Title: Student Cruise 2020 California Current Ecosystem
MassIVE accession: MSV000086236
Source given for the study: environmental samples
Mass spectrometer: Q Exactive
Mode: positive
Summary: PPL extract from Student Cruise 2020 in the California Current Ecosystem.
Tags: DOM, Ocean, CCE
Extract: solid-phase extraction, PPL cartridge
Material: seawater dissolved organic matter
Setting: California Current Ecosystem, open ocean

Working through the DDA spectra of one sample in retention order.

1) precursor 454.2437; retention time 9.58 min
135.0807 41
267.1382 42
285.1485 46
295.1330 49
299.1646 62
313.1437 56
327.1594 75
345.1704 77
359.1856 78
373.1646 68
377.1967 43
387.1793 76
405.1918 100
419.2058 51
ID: Likely formula C23H32O8 ([M+NH4]+, ion C23H36NO8+). Confidence 0.98.
Assigned peaks: 135.0807 = C9H11O+; 327.1594 = C20H23O4+; 345.1704 = C20H25O5+; 359.1856 = C21H27O5+ loss of C2H9NO3; 377.1967 = C21H29O6+ loss of C2H7NO2; 405.1918 = C22H29O7+ loss of CH7NO

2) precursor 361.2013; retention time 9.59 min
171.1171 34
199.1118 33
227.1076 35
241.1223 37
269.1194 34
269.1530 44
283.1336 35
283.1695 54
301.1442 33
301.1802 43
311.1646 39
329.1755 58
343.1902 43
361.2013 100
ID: Composition C21H29O5+; not identified further. Confidence 1.00.
Assigned peaks: 171.1171 = C13H15+; 199.1118 = C14H15O+; 227.1076 = C15H15O2+; 241.1223 = C16H17O2+; 283.1336 = C18H19O3+ loss of C3H10O2; 283.1695 = C19H23O2+ loss of C2H6O3; 301.1442 = C18H21O4+ loss of C3H8O; 301.1802 = C19H25O3+ loss of C2H4O2; 311.1646 = C20H23O3+ loss of CH6O2; 329.1755 = C20H25O4+ loss of CH4O; 361.2013 = C21H29O5+ precursor

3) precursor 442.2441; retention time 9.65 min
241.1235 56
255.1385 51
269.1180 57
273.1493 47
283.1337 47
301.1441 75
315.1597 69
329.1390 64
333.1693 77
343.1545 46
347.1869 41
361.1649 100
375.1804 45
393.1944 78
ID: Likely formula C22H32O8 ([M+NH4]+, ion C22H36NO8+). Confidence 0.97.
Assigned peaks: 241.1235 = C16H17O2+; 315.1597 = C19H23O4+; 329.1390 = C19H21O5+; 343.1545 = C20H23O5+ loss of C2H13NO3; 347.1869 = C20H27O5+ loss of C2H9NO3; 361.1649 = C20H25O6+ loss of C2H11NO2; 375.1804 = C21H27O6+ loss of CH9NO2

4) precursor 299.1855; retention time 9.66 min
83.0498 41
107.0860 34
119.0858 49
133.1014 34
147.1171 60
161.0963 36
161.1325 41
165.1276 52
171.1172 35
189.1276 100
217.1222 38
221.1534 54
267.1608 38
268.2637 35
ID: Likely formula C16H26O5 ([M+H]+, ion C16H27O5+). Confidence 0.94.
Assigned peaks: 83.0498 = C5H7O+; 107.0860 = C8H11+; 119.0858 = C9H11+; 133.1014 = C10H13+; 147.1171 = C11H15+; 161.0963 = C11H13O+; 161.1325 = C12H17+; 165.1276 = C11H17O+; 171.1172 = C13H15+; 189.1276 = C13H17O+; 217.1222 = C14H17O2+ loss of C2H10O3; 267.1608 = C15H23O4+ loss of CH4O

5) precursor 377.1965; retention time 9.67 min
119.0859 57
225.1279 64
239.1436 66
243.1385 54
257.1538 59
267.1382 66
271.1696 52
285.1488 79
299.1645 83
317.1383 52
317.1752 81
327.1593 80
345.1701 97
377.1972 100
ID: Composition C21H29O6+; not identified further. Confidence 1.00.
Assigned peaks: 119.0859 = C9H11+; 225.1279 = C16H17O+; 239.1436 = C17H19O+; 243.1385 = C16H19O2+; 257.1538 = C17H21O2+; 267.1382 = C18H19O2+; 271.1696 = C18H23O2+; 285.1488 = C18H21O3+ loss of C3H8O3; 299.1645 = C19H23O3+ loss of C2H6O3; 317.1752 = C19H25O4+ loss of C2H4O2; 327.1593 = C20H23O4+ loss of CH6O2; 345.1701 = C20H25O5+ loss of CH4O; 377.1972 = C21H29O6+ precursor

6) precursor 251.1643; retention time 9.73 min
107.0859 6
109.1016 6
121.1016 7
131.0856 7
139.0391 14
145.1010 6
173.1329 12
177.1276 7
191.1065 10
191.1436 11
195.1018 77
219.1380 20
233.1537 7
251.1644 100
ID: Likely formula C15H22O3 ([M+H]+, ion C15H23O3+). Confidence 0.95.
Assigned peaks: 107.0859 = C8H11+; 109.1016 = C8H13+; 121.1016 = C9H13+; 131.0856 = C10H11+; 139.0391 = C7H7O3+; 145.1010 = C11H13+; 173.1329 = C13H17+ loss of C2H6O3; 177.1276 = C12H17O+ loss of C3H6O2; 191.1065 = C12H15O2+ loss of C3H8O; 191.1436 = C13H19O+ loss of C2H4O2; 195.1018 = C11H15O3+ loss of C4H8; 219.1380 = C14H19O2+ loss of CH4O; 233.1537 = C15H21O2+ loss of H2O; 251.1644 = C15H23O3+ precursor

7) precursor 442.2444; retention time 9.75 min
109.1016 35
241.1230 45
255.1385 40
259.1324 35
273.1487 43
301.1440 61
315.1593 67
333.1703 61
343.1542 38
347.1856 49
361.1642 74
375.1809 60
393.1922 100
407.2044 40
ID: Likely formula C22H32O8 ([M+NH4]+, ion C22H36NO8+). Confidence 0.96.
Assigned peaks: 109.1016 = C8H13+; 241.1230 = C16H17O2+; 315.1593 = C19H23O4+; 333.1703 = C19H25O5+; 343.1542 = C20H23O5+ loss of C2H13NO3; 347.1856 = C20H27O5+ loss of C2H9NO3; 375.1809 = C21H27O6+ loss of CH9NO2; 393.1922 = C21H29O7+ loss of CH7NO

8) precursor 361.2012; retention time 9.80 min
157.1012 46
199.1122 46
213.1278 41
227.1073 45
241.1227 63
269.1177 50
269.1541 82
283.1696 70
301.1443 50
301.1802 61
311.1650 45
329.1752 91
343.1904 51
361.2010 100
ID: Composition C21H29O5+; not identified further. Confidence 1.00.
Assigned peaks: 157.1012 = C12H13+; 199.1122 = C14H15O+; 213.1278 = C15H17O+; 227.1073 = C15H15O2+; 241.1227 = C16H17O2+; 269.1541 = C18H21O2+ loss of C3H8O3; 283.1696 = C19H23O2+ loss of C2H6O3; 301.1443 = C18H21O4+ loss of C3H8O; 301.1802 = C19H25O3+ loss of C2H4O2; 311.1650 = C20H23O3+ loss of CH6O2; 329.1752 = C20H25O4+ loss of CH4O; 361.2010 = C21H29O5+ precursor

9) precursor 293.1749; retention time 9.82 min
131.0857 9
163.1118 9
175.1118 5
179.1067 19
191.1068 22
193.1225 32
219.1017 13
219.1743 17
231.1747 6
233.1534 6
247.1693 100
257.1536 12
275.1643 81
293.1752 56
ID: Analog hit: a known compound | CC(C(=O)O)=C1CCC2(C)CCC(=O)C(C)C2C1=O | [M+H]+ | delta +28.0313 | +C2H4. Likely C17H24O4, observed as [M+H]+. The formula is firmer than the structure.
Assigned peaks: 131.0857 = C10H11+; 163.1118 = C11H15O+; 175.1118 = C12H15O+; 179.1067 = C11H15O2+; 191.1068 = C12H15O2+; 219.1743 = C15H23O+ loss of C2H2O3; 247.1693 = C16H23O2+ loss of CH2O2; 257.1536 = C17H21O2+ loss of 2 H2O; 275.1643 = C17H23O3+ loss of H2O; 293.1752 = C17H25O4+ precursor

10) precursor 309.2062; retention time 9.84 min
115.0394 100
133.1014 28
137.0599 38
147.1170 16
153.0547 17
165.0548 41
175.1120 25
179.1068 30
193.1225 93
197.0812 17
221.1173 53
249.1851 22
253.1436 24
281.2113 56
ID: Composition C18H29O4+; not identified further. Confidence 1.00.
Assigned peaks: 115.0394 = C5H7O3+; 133.1014 = C10H13+; 137.0599 = C8H9O2+; 147.1170 = C11H15+; 153.0547 = C8H9O3+; 165.0548 = C9H9O3+; 175.1120 = C12H15O+; 179.1068 = C11H15O2+; 193.1225 = C12H17O2+; 197.0812 = C10H13O4+; 221.1173 = C13H17O3+ loss of C5H12O; 249.1851 = C16H25O2+ loss of C2H4O2; 253.1436 = C14H21O4+ loss of C4H8; 281.2113 = C17H29O3+ loss of CO

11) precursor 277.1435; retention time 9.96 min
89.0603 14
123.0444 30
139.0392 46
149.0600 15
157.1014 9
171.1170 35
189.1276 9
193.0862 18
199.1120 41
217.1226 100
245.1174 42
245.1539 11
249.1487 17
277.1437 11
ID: Composition C16H21O4+; not identified further. Confidence 1.00.
Assigned peaks: 123.0444 = C7H7O2+; 139.0392 = C7H7O3+; 149.0600 = C9H9O2+; 157.1014 = C12H13+; 171.1170 = C13H15+; 189.1276 = C13H17O+ loss of C3H4O3; 193.0862 = C11H13O3+ loss of C5H8O; 199.1120 = C14H15O+ loss of C2H6O3; 217.1226 = C14H17O2+ loss of C2H4O2; 245.1174 = C15H17O3+ loss of CH4O; 249.1487 = C15H21O3+ loss of CO; 277.1437 = C16H21O4+ precursor

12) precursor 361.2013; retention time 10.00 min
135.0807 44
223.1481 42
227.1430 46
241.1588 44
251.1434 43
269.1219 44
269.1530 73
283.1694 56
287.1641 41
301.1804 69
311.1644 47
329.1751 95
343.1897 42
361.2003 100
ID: Composition C21H29O5+; not identified further. Confidence 1.00.
Assigned peaks: 135.0807 = C9H11O+; 223.1481 = C17H19+; 227.1430 = C16H19O+; 241.1588 = C17H21O+; 251.1434 = C18H19O+; 283.1694 = C19H23O2+ loss of C2H6O3; 301.1804 = C19H25O3+ loss of C2H4O2; 311.1644 = C20H23O3+ loss of CH6O2; 329.1751 = C20H25O4+ loss of CH4O; 361.2003 = C21H29O5+ precursor

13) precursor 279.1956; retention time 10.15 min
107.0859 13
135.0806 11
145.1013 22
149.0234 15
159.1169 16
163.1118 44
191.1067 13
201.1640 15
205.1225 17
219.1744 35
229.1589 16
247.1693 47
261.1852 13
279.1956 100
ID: Composition C17H27O3+; not identified further. Confidence 1.00.
Assigned peaks: 107.0859 = C8H11+; 135.0806 = C9H11O+; 145.1013 = C11H13+; 159.1169 = C12H15+; 163.1118 = C11H15O+; 191.1067 = C12H15O2+ loss of C5H12O; 201.1640 = C15H21+ loss of C2H6O3; 205.1225 = C13H17O2+ loss of C4H10O; 219.1744 = C15H23O+ loss of C2H4O2; 229.1589 = C16H21O+ loss of CH6O2; 247.1693 = C16H23O2+ loss of CH4O; 261.1852 = C17H25O2+ loss of H2O; 279.1956 = C17H27O3+ precursor

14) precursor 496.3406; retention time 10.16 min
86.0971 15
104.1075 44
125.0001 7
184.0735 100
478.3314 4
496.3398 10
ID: [M+H]+ of LPC 16:0, C24H50NO7P (rule-based lipid annotation). Branching and the place of the chain on the backbone are not determined.
Assigned peaks: 86.0971 = C5H12N+; 104.1075 = C5H14NO+; 125.0001 = C2H6O4P+; 184.0735 = C5H15NO4P+; 478.3314 = C24H49NO6P+ loss of H2O; 496.3398 = C24H51NO7P+ precursor

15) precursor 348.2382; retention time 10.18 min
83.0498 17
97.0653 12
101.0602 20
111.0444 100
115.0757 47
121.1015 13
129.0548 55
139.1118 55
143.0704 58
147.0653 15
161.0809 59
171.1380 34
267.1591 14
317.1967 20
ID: Likely formula C17H30O6 ([M+NH4]+, ion C17H34NO6+). Confidence 1.00.
Assigned peaks: 83.0498 = C5H7O+; 97.0653 = C6H9O+; 101.0602 = C5H9O2+; 111.0444 = C6H7O2+; 115.0757 = C6H11O2+; 121.1015 = C9H13+; 129.0548 = C6H9O3+; 139.1118 = C9H15O+; 143.0704 = C7H11O3+; 147.0653 = C6H11O4+; 161.0809 = C7H13O4+; 171.1380 = C10H19O2+; 317.1967 = C16H29O6+ loss of CH5N

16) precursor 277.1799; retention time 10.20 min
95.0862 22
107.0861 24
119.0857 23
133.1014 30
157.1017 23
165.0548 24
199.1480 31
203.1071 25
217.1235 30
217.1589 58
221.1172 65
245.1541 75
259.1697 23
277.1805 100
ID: Composition C17H25O3+; not identified further. Confidence 1.00.
Assigned peaks: 95.0862 = C7H11+; 107.0861 = C8H11+; 119.0857 = C9H11+; 133.1014 = C10H13+; 157.1017 = C12H13+; 165.0548 = C9H9O3+; 199.1480 = C15H19+ loss of C2H6O3; 203.1071 = C13H15O2+ loss of C4H10O; 217.1235 = C14H17O2+ loss of C3H8O; 217.1589 = C15H21O+ loss of C2H4O2; 221.1172 = C13H17O3+ loss of C4H8; 245.1541 = C16H21O2+ loss of CH4O; 259.1697 = C17H23O2+ loss of H2O; 277.1805 = C17H25O3+ precursor

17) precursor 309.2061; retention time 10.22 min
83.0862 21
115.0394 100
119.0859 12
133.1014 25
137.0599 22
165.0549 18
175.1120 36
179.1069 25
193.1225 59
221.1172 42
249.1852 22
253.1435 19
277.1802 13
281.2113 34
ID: Composition C18H29O4+; not identified further. Confidence 1.00.
Assigned peaks: 83.0862 = C6H11+; 115.0394 = C5H7O3+; 119.0859 = C9H11+; 133.1014 = C10H13+; 137.0599 = C8H9O2+; 165.0549 = C9H9O3+; 175.1120 = C12H15O+; 179.1069 = C11H15O2+; 193.1225 = C12H17O2+; 221.1172 = C13H17O3+ loss of C5H12O; 249.1852 = C16H25O2+ loss of C2H4O2; 253.1435 = C14H21O4+ loss of C4H8; 277.1802 = C17H25O3+ loss of CH4O; 281.2113 = C17H29O3+ loss of CO

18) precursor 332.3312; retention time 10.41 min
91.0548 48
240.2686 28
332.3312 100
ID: [M]+ of C23H42N: Benzyl-dimethyl-tetradecylammonium, CCCCCCCCCCCCCC[N+](C)(C)Cc1ccccc1, or an isomer much like it. Confidence 0.98.
Assigned peaks: 91.0548 = C7H7+; 240.2686 = C16H34N+ loss of C7H8; 332.3312 = C23H42N+ precursor
Possible structures for C23H42N [M]+ (probability): Benzyl-dimethyl-tetradecylammonium, CCCCCCCCCCCCCC[N+](C)(C)Cc1ccccc1: 98%; other: 2%

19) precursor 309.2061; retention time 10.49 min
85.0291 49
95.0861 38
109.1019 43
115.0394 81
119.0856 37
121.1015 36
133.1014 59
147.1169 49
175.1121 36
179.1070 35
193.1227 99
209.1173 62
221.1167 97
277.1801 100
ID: Composition C18H29O4+; not identified further. Confidence 1.00.
Assigned peaks: 85.0291 = C4H5O2+; 95.0861 = C7H11+; 109.1019 = C8H13+; 115.0394 = C5H7O3+; 119.0856 = C9H11+; 121.1015 = C9H13+; 133.1014 = C10H13+; 147.1169 = C11H15+; 175.1121 = C12H15O+; 179.1070 = C11H15O2+; 193.1227 = C12H17O2+; 209.1173 = C12H17O3+; 277.1801 = C17H25O3+ loss of CH4O

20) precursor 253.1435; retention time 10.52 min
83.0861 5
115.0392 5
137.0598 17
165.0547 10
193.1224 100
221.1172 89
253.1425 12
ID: Likely formula C14H20O4 ([M+H]+, ion C14H21O4+). Confidence 0.98.
Assigned peaks: 83.0861 = C6H11+; 115.0392 = C5H7O3+; 137.0598 = C8H9O2+; 165.0547 = C9H9O3+ loss of C5H12O; 193.1224 = C12H17O2+ loss of C2H4O2; 221.1172 = C13H17O3+ loss of CH4O; 253.1425 = C14H21O4+ precursor
Possible structures for C14H20O4 [M+H]+ (probability): COC(=O)CCC(=O)C1=C(C)C(=O)CCC1(C)C (in silico): 9%; COC(=O)C1(C)CC2C(=O)CC1(C)C(=O)C2(C)C: 7%; other: 84%
